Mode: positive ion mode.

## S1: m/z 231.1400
(55.0547 32) <C4H7+> | (57.0703 12) <C4H9+> | (61.0111 12) <C2H5S+> | (69.0702 41) <C5H9+> | (81.0700 32) <C6H9+> | (83.0857 78) <C6H11+> | (84.9598 10) | (93.0699 12) <C7H9+> | (97.1012 33) <C7H13+> | (123.1169 10) <C9H15+> | (147.1168 10) <C11H15+> | (149.1328 18) <C11H17+> | (203.1459 15) <C11H23OS+> | (231.1413 100) <C12H23O2S+ (precursor)>
Call: The ion is C12H23O2S+. RT 4.0 min.

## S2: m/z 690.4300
(67.0545 4) | (79.0542 4) <C6H7+> | (81.0339 13) <C5H5O+> | (83.0493 6) <C5H7O+> | (87.0441 5) <C4H7O2+> | (89.0597 33) <C4H9O2+> | (93.0698 4) <C7H9+> | (97.1010 5) <C7H13+> | (133.0860 20) <C6H13O3+> | (215.1278 100) <C11H19O4+> | (216.1304 3) | (241.1451 4) | (259.1545 18) <C13H23O5+> | (303.1793 13) <C15H27O6+>
Call: C31H64NO15+; most likely C31H60O15 as [M+NH4]+. No structure assigned. RT 4.2 min.
Structure candidates for C31H60O15 [M+NH4]+, most likely first: O=C(O)CCCCCCCC(=O)OCCOCCOCCOCCOCCOCCOCCOCCOCCOCCOCCO (in silico) 0.20; not listed 0.80

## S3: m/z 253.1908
(55.0184 4) | (55.0547 41) <C4H7+> | (69.0702 20) <C5H9+> | (84.0809 30) <C5H10N+> | (97.1011 100) <C7H13+> | (107.0857 3) | (112.0755 23) <C6H10NO+> | (124.1120 6) <C8H14N+> | (125.0961 31) <C8H13O+> | (129.1023 90) <C6H13N2O+> | (211.1809 10) <C12H23N2O+> | (235.1801 69) <C14H23N2O+> | (236.1839 4) | (253.1909 62) <C14H25N2O2+ (precursor)>
Call: C14H25N2O2+; most likely C14H24N2O2 as [M+H]+. No structure assigned. Likely class: Carboxylic acids and derivatives. RT 4.4 min.

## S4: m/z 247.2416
(81.0701 25) <C6H9+> | (93.0698 31) <C7H9+> | (95.0855 36) <C7H11+> | (107.0855 28) <C8H11+> | (121.1014 46) <C9H13+> | (124.0869 36) | (133.0647 28) | (135.1170 47) <C10H15+> | (149.1325 26) <C11H17+> | (163.1481 26) <C12H19+> | (177.1639 15) <C13H21+> | (208.8830 14) | (226.8947 26) | (247.2418 100) <C18H31+ (precursor)>
Call: The ion is C18H31+. RT 7.0 min.

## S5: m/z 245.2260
(67.0545 8) <C5H7+> | (81.0700 18) <C6H9+> | (91.0540 23) <C7H7+> | (93.0697 8) <C7H9+> | (95.0856 19) <C7H11+> | (105.0698 20) <C8H9+> | (107.0856 15) <C8H11+> | (119.0853 38) <C9H11+> | (121.1012 18) <C9H13+> | (133.1011 42) <C10H13+> | (147.1168 31) <C11H15+> | (161.1325 23) <C12H17+> | (175.1482 9) <C13H19+> | (245.2266 100) <C18H29+ (precursor)>
Call: The ion is C18H29+. RT 7.2 min.

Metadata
Organism: Homo sapiens
Instrument: Q Exactive
Preparation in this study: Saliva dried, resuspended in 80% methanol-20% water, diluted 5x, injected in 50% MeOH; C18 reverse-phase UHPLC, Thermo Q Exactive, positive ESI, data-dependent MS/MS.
Extract: 80% methanol
Material: saliva
Time: 10:00 h
Title: SEED - Saliva Dataset
